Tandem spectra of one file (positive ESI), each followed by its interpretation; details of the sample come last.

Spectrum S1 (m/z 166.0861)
50.015 ... 25 = C4H2+•
51.023 ... 26 = C4H3+ loss of C5H9NO2
53.003 ... 7 = C3HO+ loss of C6H11NO
53.039 ... 4
56.965 ... 88
57.070 ... 31 = C4H9+ loss of C5H3NO2
83.886 ... 4
84.960 ... 33
91.054 ... 8 = C7H7+ benzyl/tropylium
95.049 ... 7 = C6H7O+ loss of C3H5NO
102.970 ... 7
103.054 ... 49 = C8H7+ loss of CH5NO2
110.144 ... 4
120.081 ... 100 = C8H10N+ phenylalanine immonium
120.980 ... 7
121.084 ... 6
144.131 ... 4
166.085 ... 5 = C9H12NO2+ precursor
Which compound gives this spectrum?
C9H11NO2, seen as [M+H]+; assigned to Phenylalanine, NC(Cc1ccccc1)C(=O)O. It comes off at 206 s.
Candidates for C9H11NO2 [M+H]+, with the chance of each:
  Phenylalanine, NC(Cc1ccccc1)C(=O)O: 0.92
  none of these: 0.08

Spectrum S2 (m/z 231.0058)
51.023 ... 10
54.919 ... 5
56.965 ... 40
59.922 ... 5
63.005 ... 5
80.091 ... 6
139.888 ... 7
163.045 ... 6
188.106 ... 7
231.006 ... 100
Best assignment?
No confident match or formula. It comes off at 310 s.

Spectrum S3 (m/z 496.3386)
56.050 ... 16 = C3H6N+
57.070 ... 2
58.065 ... 9 = C3H8N+
60.081 ... 26 = C3H10N+
70.945 ... 2
71.073 ... 29
86.096 ... 40 = C5H12N+
87.005 ... 2
91.983 ... 2
98.984 ... 27 = H4O4P+
104.107 ... 100 = C5H14NO+
105.111 ... 2
125.000 ... 11 = C2H6O4P+
164.144 ... 2
184.073 ... 84 = C5H15NO4P+
185.077 ... 3
329.778 ... 2
330.999 ... 2
425.278 ... 2
478.334 ... 2
496.338 ... 42 = C24H51NO7P+ precursor
Which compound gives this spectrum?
Level 3: LPC 16:0 | C24H50NO7P | [M+H]+. Branching and the place of the chain on the backbone are not determined. It comes off at 493 s.

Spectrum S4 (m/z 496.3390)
56.050 ... 10 = C3H6N+
58.065 ... 7 = C3H8N+
60.081 ... 35 = C3H10N+
71.073 ... 50
86.096 ... 49 = C5H12N+
96.871 ... 7
97.080 ... 7
98.984 ... 13 = H4O4P+
104.107 ... 97 = C5H14NO+
109.112 ... 8
115.872 ... 7
184.073 ... 100 = C5H15NO4P+
483.305 ... 8
485.155 ... 8
496.339 ... 47 = C24H51NO7P+ precursor
Which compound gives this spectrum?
lysophosphatidylcholine; LPC 16:0; C24H50NO7P; [M+H]+. The spectrum gives chain length, not branching or attachment site. It comes off at 517 s.

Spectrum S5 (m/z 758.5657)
60.081 ... 17 = C3H10N+
71.073 ... 4
76.975 ... 3
86.096 ... 53 = C5H12N+
98.984 ... 12 = H4O4P+
125.000 ... 43 = C2H6O4P+
184.073 ... 100 = C5H15NO4P+
263.235 ... 3
324.787 ... 3
383.179 ... 3
450.076 ... 3
486.990 ... 4
613.139 ... 3
Annotation?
Fragments are those of a phosphatidylcholine. Mass fits PC 34:2, C42H80NO8P, as [M+H]+. Only the total of carbons and double bonds is known. It comes off at 564 s.

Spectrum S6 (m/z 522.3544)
56.050 ... 6 = C3H6N+
58.065 ... 6 = C3H8N+
60.081 ... 44 = C3H10N+
63.068 ... 5
71.073 ... 28
77.047 ... 6
84.034 ... 4
86.096 ... 44 = C5H12N+
98.984 ... 13 = H4O4P+
104.107 ... 88 = C5H14NO+
145.133 ... 5
184.073 ... 100 = C5H15NO4P+
520.346 ... 6
522.356 ... 41 = C26H53NO7P+ precursor
Identity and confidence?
Fragments are those of a lysophosphatidylcholine. Mass fits LPC 18:1, C26H52NO7P, as [M+H]+. Double-bond position and branching are not determined. It comes off at 587 s.

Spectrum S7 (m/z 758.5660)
56.050 ... 1
60.081 ... 17 = C3H10N+
71.073 ... 10
75.923 ... 1
86.096 ... 53 = C5H12N+
91.924 ... 2
98.984 ... 11 = H4O4P+
101.133 ... 1
104.107 ... 2
125.000 ... 35 = C2H6O4P+
184.073 ... 100 = C5H15NO4P+
416.206 ... 2
758.567 ... 3 = C42H81NO8P+ precursor
Identity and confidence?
Fragments are those of a phosphatidylcholine. Mass fits PC 34:2, C42H80NO8P, as [M+H]+. It comes off at 587 s.

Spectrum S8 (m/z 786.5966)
60.081 ... 15 = C3H10N+
71.073 ... 8
86.096 ... 61 = C5H12N+
98.984 ... 6 = H4O4P+
104.107 ... 6 = C5H14NO+
115.836 ... 2
125.000 ... 32 = C2H6O4P+
184.073 ... 100 = C5H15NO4P+
185.077 ... 2
193.967 ... 1
271.105 ... 1
301.139 ... 2
361.230 ... 2
786.597 ... 3 = C44H85NO8P+ precursor
Which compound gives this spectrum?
phosphatidylcholine; PC 36:2; C44H84NO8P; [M+H]+. It comes off at 622 s.

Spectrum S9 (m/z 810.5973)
60.081 ... 18 = C3H10N+
71.073 ... 4
78.081 ... 2
86.096 ... 63 = C5H12N+
87.100 ... 2
98.984 ... 3
104.107 ... 4
125.000 ... 37 = C2H6O4P+
171.786 ... 2
184.073 ... 100 = C5H15NO4P+
185.076 ... 2
190.188 ... 2
339.847 ... 2
509.118 ... 2
647.903 ... 2
Identity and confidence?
[M+H]+ of PC 38:4, C46H84NO8P (rule-based lipid annotation). Sum composition; the individual chains are not resolved. It comes off at 624 s.

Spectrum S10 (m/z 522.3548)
60.081 ... 26 = C3H10N+
71.073 ... 34
86.096 ... 52 = C5H12N+
98.984 ... 38 = H4O4P+
104.107 ... 89 = C5H14NO+
125.000 ... 15 = C2H6O4P+
161.816 ... 7
184.073 ... 100 = C5H15NO4P+
260.863 ... 6
522.355 ... 34 = C26H53NO7P+ precursor
Best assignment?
Lipid: LPC 18:1 (C26H52NO7P, [M+H]+). It comes off at 628 s.

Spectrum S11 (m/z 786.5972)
60.081 ... 13 = C3H10N+
71.073 ... 7
86.096 ... 57 = C5H12N+
87.100 ... 2
98.984 ... 6 = H4O4P+
104.107 ... 2
125.000 ... 39 = C2H6O4P+
184.073 ... 100 = C5H15NO4P+
185.076 ... 2
249.181 ... 1
578.990 ... 1
720.271 ... 1
786.600 ... 8 = C44H85NO8P+ precursor
Annotation?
Fragments are those of a phosphatidylcholine. Mass fits PC 36:2, C44H84NO8P, as [M+H]+. Only the total of carbons and double bonds is known. It comes off at 645 s.

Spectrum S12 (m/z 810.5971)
60.081 ... 12 = C3H10N+
71.073 ... 9
86.096 ... 59 = C5H12N+
98.984 ... 6 = H4O4P+
104.107 ... 4 = C5H14NO+
125.000 ... 35 = C2H6O4P+
184.073 ... 100 = C5H15NO4P+
185.076 ... 1
198.232 ... 1
407.161 ... 1
632.328 ... 1
810.601 ... 7 = C46H85NO8P+ precursor
Best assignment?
[M+H]+ of PC 38:4, C46H84NO8P (rule-based lipid annotation). Sum composition; the individual chains are not resolved. It comes off at 647 s.

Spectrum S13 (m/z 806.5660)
60.081 ... 8 = C3H10N+
71.073 ... 8
86.096 ... 70 = C5H12N+
125.000 ... 42 = C2H6O4P+
134.964 ... 3
154.201 ... 3
180.903 ... 3
184.073 ... 100 = C5H15NO4P+
221.950 ... 4
224.145 ... 3
242.982 ... 3
740.496 ... 4
806.567 ... 8 = C46H81NO8P+ precursor
What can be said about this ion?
Fragments are those of a phosphatidylcholine. Mass fits PC 38:6, C46H80NO8P, as [M+H]+. It comes off at 678 s.

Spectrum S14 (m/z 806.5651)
60.081 ... 11 = C3H10N+
66.031 ... 1
67.054 ... 2
71.073 ... 11
73.083 ... 2
86.096 ... 79 = C5H12N+
87.100 ... 2
98.984 ... 5 = H4O4P+
104.107 ... 3
125.000 ... 36 = C2H6O4P+
153.884 ... 2
176.146 ... 2
184.073 ... 100 = C5H15NO4P+
185.078 ... 2
566.756 ... 2
678.428 ... 2
806.567 ... 11 = C46H81NO8P+ precursor
Annotation?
[M+H]+ of PC 38:6, C46H80NO8P (rule-based lipid annotation). Only the total of carbons and double bonds is known. It comes off at 725 s.

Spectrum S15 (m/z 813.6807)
60.081 ... 13 = C3H10N+
71.073 ... 7
86.096 ... 59 = C5H12N+
87.100 ... 3
98.984 ... 4 = H4O4P+
104.107 ... 4
125.000 ... 35 = C2H6O4P+
126.003 ... 1
184.073 ... 100 = C5H15NO4P+
185.077 ... 7
186.079 ... 1
813.681 ... 1 = C47H94N2O6P+ precursor
Annotation?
sphingomyelin; SM 42:2;O2; C47H93N2O6P; [M+H]+. Only the total of carbons and double bonds is known. It comes off at 734 s.

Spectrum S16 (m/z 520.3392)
56.050 ... 5 = C3H6N+
60.081 ... 7 = C3H10N+
71.073 ... 27
86.096 ... 37 = C5H12N+
98.984 ... 23 = H4O4P+
104.107 ... 5 = C5H14NO+
125.000 ... 6 = C2H6O4P+
184.073 ... 100 = C5H15NO4P+
185.078 ... 3
337.107 ... 4
520.339 ... 23 = C26H51NO7P+ precursor
What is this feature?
Lipid: LPC 18:2 (C26H50NO7P, [M+H]+). It comes off at 745 s.

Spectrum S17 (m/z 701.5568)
60.081 ... 12 = C3H10N+
71.073 ... 11
75.038 ... 1
75.907 ... 2
86.096 ... 43 = C5H12N+
98.984 ... 9 = H4O4P+
104.107 ... 3
125.000 ... 31 = C2H6O4P+
132.838 ... 2
152.940 ... 2
184.073 ... 100 = C5H15NO4P+
185.077 ... 2
396.467 ... 2
426.817 ... 2
701.566 ... 2 = C39H78N2O6P+ precursor
Best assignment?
SM 34:2;O2, C39H77N2O6P, [M+H]+; sphingomyelin by its class-specific fragments. Sum composition; the individual chains are not resolved. It comes off at 746 s.

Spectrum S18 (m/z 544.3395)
56.050 ... 5 = C3H6N+
60.081 ... 10 = C3H10N+
67.055 ... 1
71.073 ... 22
86.096 ... 28 = C5H12N+
98.984 ... 22 = H4O4P+
103.910 ... 1
104.107 ... 8 = C5H14NO+
125.000 ... 16 = C2H6O4P+
130.834 ... 1
172.094 ... 1
184.073 ... 100 = C5H15NO4P+
185.077 ... 2
236.296 ... 1
544.342 ... 18 = C28H51NO7P+ precursor
What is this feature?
lysophosphatidylcholine; LPC 20:4; C28H50NO7P; [M+H]+. Double-bond position and branching are not determined. It comes off at 751 s.

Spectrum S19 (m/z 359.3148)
53.003 ... 11
55.055 ... 19 = C4H7+
57.034 ... 7 = C3H5O+
57.070 ... 100 = C4H9+
58.074 ... 5
67.054 ... 25 = C5H7+
69.070 ... 16 = C5H9+
71.086 ... 53 = C5H11+
81.070 ... 23 = C6H9+
83.085 ... 15 = C6H11+
85.101 ... 26 = C6H13+
95.086 ... 33 = C7H11+
97.101 ... 20 = C7H13+
109.101 ... 17 = C8H13+
111.117 ... 8 = C8H15+
123.117 ... 8 = C9H15+
137.133 ... 5 = C10H17+
184.074 ... 13
267.268 ... 29 = C18H35O+ loss of C3H8O3
268.272 ... 5
341.305 ... 67 = C21H41O3+ loss of H2O
342.308 ... 18
What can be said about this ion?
[M+H]+ of MG 18:0, C21H42O4; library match, given at the level the spectrum supports. Branching and the place of the chain on the backbone are not determined. It comes off at 757 s.

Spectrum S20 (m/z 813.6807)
60.081 ... 13 = C3H10N+
71.073 ... 7
86.096 ... 51 = C5H12N+
87.100 ... 4
98.984 ... 5 = H4O4P+
104.107 ... 3
125.000 ... 32 = C2H6O4P+
184.073 ... 100 = C5H15NO4P+
185.077 ... 5
186.078 ... 2
Which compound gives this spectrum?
sphingomyelin; SM 42:2;O2; C47H93N2O6P; [M+H]+. It comes off at 759 s.

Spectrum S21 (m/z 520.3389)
55.055 ... 5 = C4H7+
55.919 ... 1
56.050 ... 13 = C3H6N+
58.065 ... 8 = C3H8N+
59.073 ... 2
60.081 ... 31 = C3H10N+
67.054 ... 6 = C5H7+
71.073 ... 45
79.054 ... 1
81.070 ... 2
86.096 ... 48 = C5H12N+
87.100 ... 2
91.054 ... 1
98.984 ... 31 = H4O4P+
104.107 ... 94 = C5H14NO+
118.944 ... 1
125.000 ... 15 = C2H6O4P+
184.073 ... 100 = C5H15NO4P+
185.076 ... 2
367.932 ... 1
502.328 ... 1
520.339 ... 40 = C26H51NO7P+ precursor
Best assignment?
Fragments are those of a lysophosphatidylcholine. Mass fits LPC 18:2, C26H50NO7P, as [M+H]+. The chain is known only by its carbons and double bonds. It comes off at 773 s.

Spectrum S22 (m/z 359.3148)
53.002 ... 3
55.055 ... 17 = C4H7+
57.034 ... 5 = C3H5O+
57.070 ... 100 = C4H9+
67.054 ... 23 = C5H7+
69.070 ... 17 = C5H9+
71.086 ... 60 = C5H11+
81.070 ... 25 = C6H9+
81.074 ... 4
83.085 ... 20 = C6H11+
85.101 ... 34 = C6H13+
91.924 ... 5
95.085 ... 36 = C7H11+
97.101 ... 19 = C7H13+
109.101 ... 17 = C8H13+
111.117 ... 4 = C8H15+
123.117 ... 12 = C9H15+
248.804 ... 3
267.269 ... 24 = C18H35O+ loss of C3H8O3
285.281 ... 4
341.305 ... 59 = C21H41O3+ loss of H2O
342.308 ... 12
Annotation?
C21H42O4, seen as [M+H]+: MG 18:0. Branching and the place of the chain on the backbone are not determined. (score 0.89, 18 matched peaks). It comes off at 780 s.

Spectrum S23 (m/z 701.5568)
56.050 ... 1
60.081 ... 11 = C3H10N+
71.073 ... 9
86.096 ... 49 = C5H12N+
87.100 ... 1
98.984 ... 12 = H4O4P+
104.107 ... 5 = C5H14NO+
125.000 ... 33 = C2H6O4P+
184.073 ... 100 = C5H15NO4P+
185.077 ... 2
538.124 ... 1
701.555 ... 6 = C39H78N2O6P+ precursor
Identity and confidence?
Lipid: SM 34:2;O2 (C39H77N2O6P, [M+H]+). It comes off at 781 s.

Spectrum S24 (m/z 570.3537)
55.055 ... 2
56.050 ... 10 = C3H6N+
58.065 ... 2
60.081 ... 34 = C3H10N+
67.055 ... 2
71.073 ... 34
79.054 ... 2
86.096 ... 49 = C5H12N+
91.054 ... 3
92.956 ... 1
98.984 ... 20 = H4O4P+
104.107 ... 100 = C5H14NO+
111.957 ... 1
125.000 ... 16 = C2H6O4P+
184.073 ... 86 = C5H15NO4P+
185.076 ... 1
210.924 ... 1
261.284 ... 1
552.342 ... 1
570.353 ... 33 = C30H53NO7P+ precursor
Annotation?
Lipid: LPC 22:5 (C30H52NO7P, [M+H]+). It comes off at 789 s.

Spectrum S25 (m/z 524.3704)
56.050 ... 6 = C3H6N+
57.070 ... 1
58.066 ... 1
60.081 ... 10 = C3H10N+
71.073 ... 19
86.096 ... 28 = C5H12N+
98.984 ... 22 = H4O4P+
104.107 ... 9 = C5H14NO+
125.000 ... 12 = C2H6O4P+
184.073 ... 100 = C5H15NO4P+
185.077 ... 4
224.856 ... 1
452.123 ... 1
524.371 ... 22 = C26H55NO7P+ precursor
Which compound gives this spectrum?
[M+H]+ of LPC 18:0, C26H54NO7P (rule-based lipid annotation). Branching and the place of the chain on the backbone are not determined. It comes off at 797 s.

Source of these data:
Sample origin: Homo sapiens
MS platform: Q Exactive
Material: plasma
Clinical group: first episode psychosis
Dataset: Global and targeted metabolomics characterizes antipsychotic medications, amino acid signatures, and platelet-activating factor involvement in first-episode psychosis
